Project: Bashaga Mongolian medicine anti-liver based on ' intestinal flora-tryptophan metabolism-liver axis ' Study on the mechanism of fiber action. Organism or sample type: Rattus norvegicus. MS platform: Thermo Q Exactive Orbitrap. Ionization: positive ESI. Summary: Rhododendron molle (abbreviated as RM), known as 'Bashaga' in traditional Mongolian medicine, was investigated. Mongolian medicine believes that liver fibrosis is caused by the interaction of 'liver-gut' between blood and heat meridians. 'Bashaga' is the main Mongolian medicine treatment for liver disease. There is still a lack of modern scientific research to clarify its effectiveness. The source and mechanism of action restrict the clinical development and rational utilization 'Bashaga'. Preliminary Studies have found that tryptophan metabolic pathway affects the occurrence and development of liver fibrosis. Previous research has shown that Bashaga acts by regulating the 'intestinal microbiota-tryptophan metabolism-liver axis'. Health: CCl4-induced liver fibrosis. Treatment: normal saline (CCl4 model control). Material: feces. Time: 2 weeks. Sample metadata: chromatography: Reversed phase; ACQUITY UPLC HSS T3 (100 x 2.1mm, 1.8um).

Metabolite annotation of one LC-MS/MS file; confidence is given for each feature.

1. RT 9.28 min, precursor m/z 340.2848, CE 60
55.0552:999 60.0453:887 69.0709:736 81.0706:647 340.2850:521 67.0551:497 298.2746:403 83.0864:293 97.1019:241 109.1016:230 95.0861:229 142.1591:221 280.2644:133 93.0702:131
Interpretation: Composition C20H38NO3+; not identified further.
Annotated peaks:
  55.0552 = C4H7+
  60.0453 = C2H6NO+
  67.0551 = C5H7+
  69.0709 = C5H9+
  81.0706 = C6H9+
  83.0864 = C6H11+
  93.0702 = C7H9+
  95.0861 = C7H11+
  97.1019 = C7H13+
  109.1016 = C8H13+
  142.1591 = C9H20N+
  280.2644 = C18H34NO+ (C2H4O2 lost)
  298.2746 = C18H36NO2+ (C2H2O lost)
  340.2850 = C20H38NO3+ precursor

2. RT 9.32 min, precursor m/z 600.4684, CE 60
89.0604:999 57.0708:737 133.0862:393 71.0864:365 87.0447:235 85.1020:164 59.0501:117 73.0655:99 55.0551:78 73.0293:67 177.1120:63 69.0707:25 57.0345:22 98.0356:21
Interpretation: Polidocanol, CCCCCCCCCCCCOCCOCCOCCOCCOCCOCCOCCOCCOCCO or a close isomer (C30H62O10, [M+NH4]+). Class: Organooxygen compounds.
Annotated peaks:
  55.0551 = C4H7+
  57.0708 = C4H9+
  59.0501 = C3H7O+
  71.0864 = C5H11+
  73.0293 = C3H5O2+
  73.0655 = C4H9O+
  85.1020 = C6H13+
  87.0447 = C4H7O2+
  89.0604 = C4H9O2+
  133.0862 = C6H13O3+
  177.1120 = C8H17O4+
Possible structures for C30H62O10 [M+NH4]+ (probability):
  Polidocanol, CCCCCCCCCCCCOCCOCCOCCOCCOCCOCCOCCOCCOCCO: 0.93
  other: 0.07

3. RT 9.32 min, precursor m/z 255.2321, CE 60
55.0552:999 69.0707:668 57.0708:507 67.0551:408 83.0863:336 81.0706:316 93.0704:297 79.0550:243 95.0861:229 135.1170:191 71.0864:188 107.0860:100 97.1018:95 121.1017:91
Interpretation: Composition C16H31O2+; not identified further.
Annotated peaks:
  55.0552 = C4H7+
  57.0708 = C4H9+
  67.0551 = C5H7+
  69.0707 = C5H9+
  71.0864 = C5H11+
  79.0550 = C6H7+
  81.0706 = C6H9+
  83.0863 = C6H11+
  93.0704 = C7H9+
  95.0861 = C7H11+
  97.1018 = C7H13+
  107.0860 = C8H11+
  121.1017 = C9H13+
  135.1170 = C10H15+

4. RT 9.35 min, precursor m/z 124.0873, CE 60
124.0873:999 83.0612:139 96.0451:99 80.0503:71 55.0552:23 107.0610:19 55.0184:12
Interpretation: Composition C6H10N3+; not identified further.
Annotated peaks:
  55.0552 = C4H7+ (C2H3N3 lost)
  80.0503 = C5H6N+ (CH4N2 lost)
  83.0612 = C4H7N2+ (C2H3N lost)
  107.0610 = C6H7N2+ (NH3 lost)
  124.0873 = C6H10N3+ precursor

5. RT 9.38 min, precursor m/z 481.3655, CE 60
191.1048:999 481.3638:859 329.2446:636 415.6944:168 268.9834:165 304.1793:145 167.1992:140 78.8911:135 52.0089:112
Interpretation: No confident match or formula.

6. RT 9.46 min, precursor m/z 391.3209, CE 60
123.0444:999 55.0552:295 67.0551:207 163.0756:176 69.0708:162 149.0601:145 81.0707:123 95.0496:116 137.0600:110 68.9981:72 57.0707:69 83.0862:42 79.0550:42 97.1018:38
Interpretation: Composition C25H43O3+; not identified further.
Annotated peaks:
  55.0552 = C4H7+
  57.0707 = C4H9+
  67.0551 = C5H7+
  68.9981 = C3HO2+
  69.0708 = C5H9+
  79.0550 = C6H7+
  81.0707 = C6H9+
  83.0862 = C6H11+
  95.0496 = C6H7O+
  123.0444 = C7H7O2+
  137.0600 = C8H9O2+
  149.0601 = C9H9O2+
  163.0756 = C10H11O2+
Possible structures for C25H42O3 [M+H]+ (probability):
  1-(3,5-dihydroxyphenyl)nonadecan-2-one, CCCCCCCCCCCCCCCCCC(=O)Cc1cc(O)cc(O)c1: 0.10
  OCCCCCCCCCCC=CCCCCCCCc1cc(O)cc(O)c1 (in silico): 0.03
  other: 0.87

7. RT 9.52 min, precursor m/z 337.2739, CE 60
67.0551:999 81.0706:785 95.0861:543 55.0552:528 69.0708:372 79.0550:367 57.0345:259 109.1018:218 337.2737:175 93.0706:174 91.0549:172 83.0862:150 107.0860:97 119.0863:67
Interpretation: Composition C21H37O3+; not identified further. Possibly formed in the source.
Annotated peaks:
  55.0552 = C4H7+
  57.0345 = C3H5O+
  67.0551 = C5H7+
  69.0708 = C5H9+
  79.0550 = C6H7+
  81.0706 = C6H9+
  83.0862 = C6H11+
  91.0549 = C7H7+
  93.0706 = C7H9+
  95.0861 = C7H11+
  107.0860 = C8H11+
  109.1018 = C8H13+
  119.0863 = C9H11+
  337.2737 = C21H37O3+ precursor

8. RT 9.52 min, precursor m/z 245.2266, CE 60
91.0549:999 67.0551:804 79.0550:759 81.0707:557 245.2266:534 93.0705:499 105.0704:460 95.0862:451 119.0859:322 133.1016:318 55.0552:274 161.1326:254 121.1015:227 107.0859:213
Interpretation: Composition C18H29+; not identified further. Possibly formed in the source.
Annotated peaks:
  55.0552 = C4H7+
  67.0551 = C5H7+
  79.0550 = C6H7+
  81.0707 = C6H9+
  91.0549 = C7H7+
  93.0705 = C7H9+
  95.0862 = C7H11+
  105.0704 = C8H9+
  107.0859 = C8H11+
  119.0859 = C9H11+
  121.1015 = C9H13+
  133.1016 = C10H13+
  161.1326 = C12H17+ (C6H12 lost)
  245.2266 = C18H29+ precursor

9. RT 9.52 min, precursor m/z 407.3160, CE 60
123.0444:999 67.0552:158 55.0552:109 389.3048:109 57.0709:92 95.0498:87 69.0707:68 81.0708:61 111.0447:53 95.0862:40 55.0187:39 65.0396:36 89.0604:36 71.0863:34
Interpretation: Likely formula C25H42O4 ([M+H]+, ion C25H43O4+).
Annotated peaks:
  55.0552 = C4H7+
  57.0709 = C4H9+
  67.0552 = C5H7+
  69.0707 = C5H9+
  81.0708 = C6H9+
  95.0498 = C6H7O+
  95.0862 = C7H11+
  111.0447 = C6H7O2+
  123.0444 = C7H7O2+

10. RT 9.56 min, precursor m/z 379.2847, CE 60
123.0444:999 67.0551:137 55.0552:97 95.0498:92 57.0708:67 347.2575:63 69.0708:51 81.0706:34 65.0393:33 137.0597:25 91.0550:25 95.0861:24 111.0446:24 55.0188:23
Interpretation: Likely formula C23H38O4 ([M+H]+, ion C23H39O4+).
Annotated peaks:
  55.0552 = C4H7+
  57.0708 = C4H9+
  67.0551 = C5H7+
  69.0708 = C5H9+
  95.0498 = C6H7O+
  123.0444 = C7H7O2+
Possible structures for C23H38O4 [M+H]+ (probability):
  17-(3,5-dihydroxyphenyl)heptadecanoic acid, O=C(O)CCCCCCCCCCCCCCCCc1cc(O)cc(O)c1 (in silico): 0.11
  other: 0.89

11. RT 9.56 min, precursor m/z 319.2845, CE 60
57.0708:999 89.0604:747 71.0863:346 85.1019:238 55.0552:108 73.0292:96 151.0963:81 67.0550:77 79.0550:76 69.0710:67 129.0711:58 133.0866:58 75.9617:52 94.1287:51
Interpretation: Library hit: Triethylene Glycol Monododecyl Ether; C18H38O4; [M+H]+; CCCCCCCCCCCCOCCOCCOCCO. The spectrum does not place double bonds or branches.
Annotated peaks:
  57.0708 = C4H9+
  69.0710 = C5H9+
  71.0863 = C5H11+
  85.1019 = C6H13+
  151.0963 = C6H15O4+

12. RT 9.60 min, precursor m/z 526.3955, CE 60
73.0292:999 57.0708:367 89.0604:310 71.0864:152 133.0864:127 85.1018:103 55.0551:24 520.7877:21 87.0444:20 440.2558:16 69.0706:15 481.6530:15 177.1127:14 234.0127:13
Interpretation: Likely formula C26H52O9 ([M+NH4]+, ion C26H56NO9+). Class: Carboxylic acids and derivatives.
Annotated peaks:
  57.0708 = C4H9+
  71.0864 = C5H11+
  73.0292 = C3H5O2+
  85.1018 = C6H13+
  89.0604 = C4H9O2+
  133.0864 = C6H13O3+
Possible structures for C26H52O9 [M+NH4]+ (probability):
  CCCCCCCCCCCOCCOCCOCCOCCOCCOCCOCCOC=O (in silico): 0.09
  CCCCCCCCCCCC(=O)OCCOCCOCCOCCOCCOCCOCCO: 0.06
  other: 0.85

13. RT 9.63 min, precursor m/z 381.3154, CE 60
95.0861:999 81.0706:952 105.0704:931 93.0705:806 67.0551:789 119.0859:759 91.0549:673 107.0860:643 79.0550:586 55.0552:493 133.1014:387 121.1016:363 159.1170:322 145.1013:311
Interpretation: Composition C27H41O+; not identified further.
Annotated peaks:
  55.0552 = C4H7+
  67.0551 = C5H7+
  79.0550 = C6H7+
  81.0706 = C6H9+
  91.0549 = C7H7+
  93.0705 = C7H9+
  95.0861 = C7H11+
  105.0704 = C8H9+
  107.0860 = C8H11+
  119.0859 = C9H11+
  121.1016 = C9H13+
  133.1014 = C10H13+
  145.1013 = C11H13+
  159.1170 = C12H15+

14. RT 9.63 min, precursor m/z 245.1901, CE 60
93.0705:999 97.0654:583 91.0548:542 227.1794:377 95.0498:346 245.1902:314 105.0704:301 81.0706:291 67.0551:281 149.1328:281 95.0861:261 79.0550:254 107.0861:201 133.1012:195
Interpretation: Composition C17H25O+; not identified further.
Annotated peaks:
  67.0551 = C5H7+
  79.0550 = C6H7+
  81.0706 = C6H9+
  91.0548 = C7H7+
  93.0705 = C7H9+
  95.0498 = C6H7O+
  95.0861 = C7H11+
  97.0654 = C6H9O+
  105.0704 = C8H9+
  107.0861 = C8H11+
  133.1012 = C10H13+
  149.1328 = C11H17+ (C6H8O lost)
  245.1902 = C17H25O+ precursor

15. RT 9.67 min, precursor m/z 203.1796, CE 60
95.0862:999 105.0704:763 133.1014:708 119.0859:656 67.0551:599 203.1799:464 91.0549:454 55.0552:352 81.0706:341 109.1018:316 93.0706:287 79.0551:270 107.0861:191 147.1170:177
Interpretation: Composition C15H23+; not identified further.
Annotated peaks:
  55.0552 = C4H7+
  67.0551 = C5H7+
  79.0551 = C6H7+
  81.0706 = C6H9+
  91.0549 = C7H7+
  93.0706 = C7H9+
  95.0862 = C7H11+
  105.0704 = C8H9+ (C7H14 lost)
  107.0861 = C8H11+ (C7H12 lost)
  109.1018 = C8H13+ (C7H10 lost)
  119.0859 = C9H11+ (C6H12 lost)
  133.1014 = C10H13+ (C5H10 lost)
  147.1170 = C11H15+ (C4H8 lost)
  203.1799 = C15H23+ precursor

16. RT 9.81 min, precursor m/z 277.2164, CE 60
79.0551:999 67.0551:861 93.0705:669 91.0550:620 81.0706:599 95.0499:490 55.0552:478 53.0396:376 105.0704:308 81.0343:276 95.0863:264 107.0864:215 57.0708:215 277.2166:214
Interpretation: Composition C18H29O2+; not identified further.
Annotated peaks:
  53.0396 = C4H5+
  55.0552 = C4H7+
  57.0708 = C4H9+
  67.0551 = C5H7+
  79.0551 = C6H7+
  81.0343 = C5H5O+
  81.0706 = C6H9+
  91.0550 = C7H7+
  93.0705 = C7H9+
  95.0499 = C6H7O+
  95.0863 = C7H11+
  105.0704 = C8H9+
  107.0864 = C8H11+
  277.2166 = C18H29O2+ precursor

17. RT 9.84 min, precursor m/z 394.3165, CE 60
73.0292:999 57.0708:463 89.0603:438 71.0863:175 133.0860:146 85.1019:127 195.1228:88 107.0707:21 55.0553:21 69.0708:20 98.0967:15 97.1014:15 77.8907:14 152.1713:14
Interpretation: Likely formula C20H40O6 ([M+NH4]+, ion C20H44NO6+).
Annotated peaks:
  57.0708 = C4H9+
  71.0863 = C5H11+
  73.0292 = C3H5O2+
  85.1019 = C6H13+
  89.0603 = C4H9O2+
  133.0860 = C6H13O3+
  195.1228 = C8H19O5+

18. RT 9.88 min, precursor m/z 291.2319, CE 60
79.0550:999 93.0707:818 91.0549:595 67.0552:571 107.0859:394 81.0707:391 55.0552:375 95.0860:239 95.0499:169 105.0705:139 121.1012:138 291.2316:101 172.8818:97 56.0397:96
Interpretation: Composition C19H31O2+; not identified further.
Annotated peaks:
  55.0552 = C4H7+
  67.0552 = C5H7+
  79.0550 = C6H7+
  81.0707 = C6H9+
  91.0549 = C7H7+
  93.0707 = C7H9+
  95.0499 = C6H7O+
  95.0860 = C7H11+
  105.0705 = C8H9+
  107.0859 = C8H11+
  121.1012 = C9H13+
  291.2316 = C19H31O2+ precursor

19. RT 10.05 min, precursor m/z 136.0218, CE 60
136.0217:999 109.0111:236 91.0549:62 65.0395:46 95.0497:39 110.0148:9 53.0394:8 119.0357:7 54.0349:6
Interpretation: Composition C7H6NS+; not identified further.
Annotated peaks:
  65.0395 = C5H5+ (C2HNS lost)
  109.0111 = C6H5S+ (HCN lost)
  136.0217 = C7H6NS+ precursor

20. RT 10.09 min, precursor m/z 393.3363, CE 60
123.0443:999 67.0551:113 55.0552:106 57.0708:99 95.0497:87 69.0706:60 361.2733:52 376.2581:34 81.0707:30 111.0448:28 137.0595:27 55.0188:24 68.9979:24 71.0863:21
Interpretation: Likely formula C25H44O3 ([M+H]+, ion C25H45O3+).
Annotated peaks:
  55.0552 = C4H7+
  57.0708 = C4H9+
  67.0551 = C5H7+
  69.0706 = C5H9+
  95.0497 = C6H7O+
  123.0443 = C7H7O2+
Possible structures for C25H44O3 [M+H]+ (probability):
  5-(2-hydroxynonadecyl)benzene-1,3-diol, CCCCCCCCCCCCCCCCCC(O)Cc1cc(O)cc(O)c1 (in silico): 0.10
  other: 0.90

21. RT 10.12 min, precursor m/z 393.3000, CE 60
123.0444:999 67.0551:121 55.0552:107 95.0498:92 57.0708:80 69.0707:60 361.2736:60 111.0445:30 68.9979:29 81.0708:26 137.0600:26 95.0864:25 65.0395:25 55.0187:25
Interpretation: Likely formula C24H40O4 ([M+H]+, ion C24H41O4+).
Annotated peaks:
  55.0552 = C4H7+
  57.0708 = C4H9+
  67.0551 = C5H7+
  69.0707 = C5H9+
  95.0498 = C6H7O+
  123.0444 = C7H7O2+

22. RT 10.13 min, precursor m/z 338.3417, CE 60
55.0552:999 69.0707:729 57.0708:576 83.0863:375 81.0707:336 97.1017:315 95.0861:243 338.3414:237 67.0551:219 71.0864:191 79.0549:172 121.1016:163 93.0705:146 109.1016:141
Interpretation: Likely formula C22H43NO ([M+H]+, ion C22H44NO+).
Annotated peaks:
  55.0552 = C4H7+
  57.0708 = C4H9+
  67.0551 = C5H7+
  69.0707 = C5H9+
  71.0864 = C5H11+
  79.0549 = C6H7+
  81.0707 = C6H9+
  83.0863 = C6H11+
  93.0705 = C7H9+
  95.0861 = C7H11+
  97.1017 = C7H13+
  109.1016 = C8H13+
  121.1016 = C9H13+
  338.3414 = C22H44NO+ precursor

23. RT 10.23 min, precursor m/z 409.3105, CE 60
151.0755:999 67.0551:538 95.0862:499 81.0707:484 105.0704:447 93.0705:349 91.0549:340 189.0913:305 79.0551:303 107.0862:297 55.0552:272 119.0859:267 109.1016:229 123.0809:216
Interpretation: Composition C28H41O2+; not identified further.
Annotated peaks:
  55.0552 = C4H7+
  67.0551 = C5H7+
  79.0551 = C6H7+
  81.0707 = C6H9+
  91.0549 = C7H7+
  93.0705 = C7H9+
  95.0862 = C7H11+
  105.0704 = C8H9+
  107.0862 = C8H11+
  109.1016 = C8H13+
  119.0859 = C9H11+
  123.0809 = C8H11O+
  151.0755 = C9H11O2+
  189.0913 = C12H13O2+

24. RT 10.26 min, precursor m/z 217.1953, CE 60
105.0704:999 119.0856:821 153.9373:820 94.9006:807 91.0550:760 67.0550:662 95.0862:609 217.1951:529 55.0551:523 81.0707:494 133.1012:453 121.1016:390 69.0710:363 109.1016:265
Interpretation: Composition C16H25+; not identified further.
Annotated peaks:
  55.0551 = C4H7+
  67.0550 = C5H7+
  69.0710 = C5H9+
  81.0707 = C6H9+
  91.0550 = C7H7+
  95.0862 = C7H11+
  105.0704 = C8H9+
  109.1016 = C8H13+
  119.0856 = C9H11+ (C7H14 lost)
  121.1016 = C9H13+ (C7H12 lost)
  133.1012 = C10H13+ (C6H12 lost)
  217.1951 = C16H25+ precursor

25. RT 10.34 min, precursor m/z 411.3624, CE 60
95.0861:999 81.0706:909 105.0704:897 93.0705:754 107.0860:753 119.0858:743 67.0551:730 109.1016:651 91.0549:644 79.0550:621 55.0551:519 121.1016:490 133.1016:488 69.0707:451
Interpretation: Composition C29H47O+; not identified further.
Annotated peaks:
  55.0551 = C4H7+
  67.0551 = C5H7+
  69.0707 = C5H9+
  79.0550 = C6H7+
  81.0706 = C6H9+
  91.0549 = C7H7+
  93.0705 = C7H9+
  95.0861 = C7H11+
  105.0704 = C8H9+
  107.0860 = C8H11+
  109.1016 = C8H13+
  119.0858 = C9H11+
  121.1016 = C9H13+
  133.1016 = C10H13+

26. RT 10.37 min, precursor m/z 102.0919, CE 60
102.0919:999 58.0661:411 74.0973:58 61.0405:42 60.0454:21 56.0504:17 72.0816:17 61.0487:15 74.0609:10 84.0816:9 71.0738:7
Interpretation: Composition C5H12NO+; not identified further.
Annotated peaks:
  56.0504 = C3H6N+ (C2H6O lost)
  58.0661 = C3H8N+ (C2H4O lost)
  60.0454 = C2H6NO+ (C3H6 lost)
  72.0816 = C4H10N+ (CH2O lost)
  74.0973 = C4H12N+ (CO lost)
  102.0919 = C5H12NO+ precursor

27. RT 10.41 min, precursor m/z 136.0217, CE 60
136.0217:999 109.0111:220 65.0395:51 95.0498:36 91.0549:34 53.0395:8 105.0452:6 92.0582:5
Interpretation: Composition C7H6NS+; not identified further. Class: Benzothiazoles.
Annotated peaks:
  65.0395 = C5H5+ (C2HNS lost)
  109.0111 = C6H5S+ (HCN lost)
  136.0217 = C7H6NS+ precursor

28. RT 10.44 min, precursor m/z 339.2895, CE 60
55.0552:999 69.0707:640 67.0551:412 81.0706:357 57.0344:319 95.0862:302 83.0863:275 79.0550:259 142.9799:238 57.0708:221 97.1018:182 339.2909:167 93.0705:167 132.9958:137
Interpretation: Likely formula C21H40O4 ([M+H-H2O]+, ion C21H39O3+).
Annotated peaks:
  55.0552 = C4H7+
  57.0344 = C3H5O+
  57.0708 = C4H9+
  67.0551 = C5H7+
  69.0707 = C5H9+
  79.0550 = C6H7+
  81.0706 = C6H9+
  83.0863 = C6H11+
  93.0705 = C7H9+
  95.0862 = C7H11+
  97.1018 = C7H13+
  339.2909 = C21H39O3+ precursor

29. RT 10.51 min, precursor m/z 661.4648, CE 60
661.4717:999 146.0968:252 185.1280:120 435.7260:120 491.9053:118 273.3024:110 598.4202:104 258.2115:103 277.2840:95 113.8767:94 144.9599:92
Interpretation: No annotation.

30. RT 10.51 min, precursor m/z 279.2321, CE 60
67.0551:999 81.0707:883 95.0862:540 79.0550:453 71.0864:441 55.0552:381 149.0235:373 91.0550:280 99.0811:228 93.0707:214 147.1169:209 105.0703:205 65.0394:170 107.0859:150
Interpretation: Composition C18H31O2+; not identified further.
Annotated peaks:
  55.0552 = C4H7+
  65.0394 = C5H5+
  67.0551 = C5H7+
  71.0864 = C5H11+
  79.0550 = C6H7+
  81.0707 = C6H9+
  91.0550 = C7H7+
  93.0707 = C7H9+
  95.0862 = C7H11+
  99.0811 = C6H11O+
  105.0703 = C8H9+
  107.0859 = C8H11+
  147.1169 = C11H15+
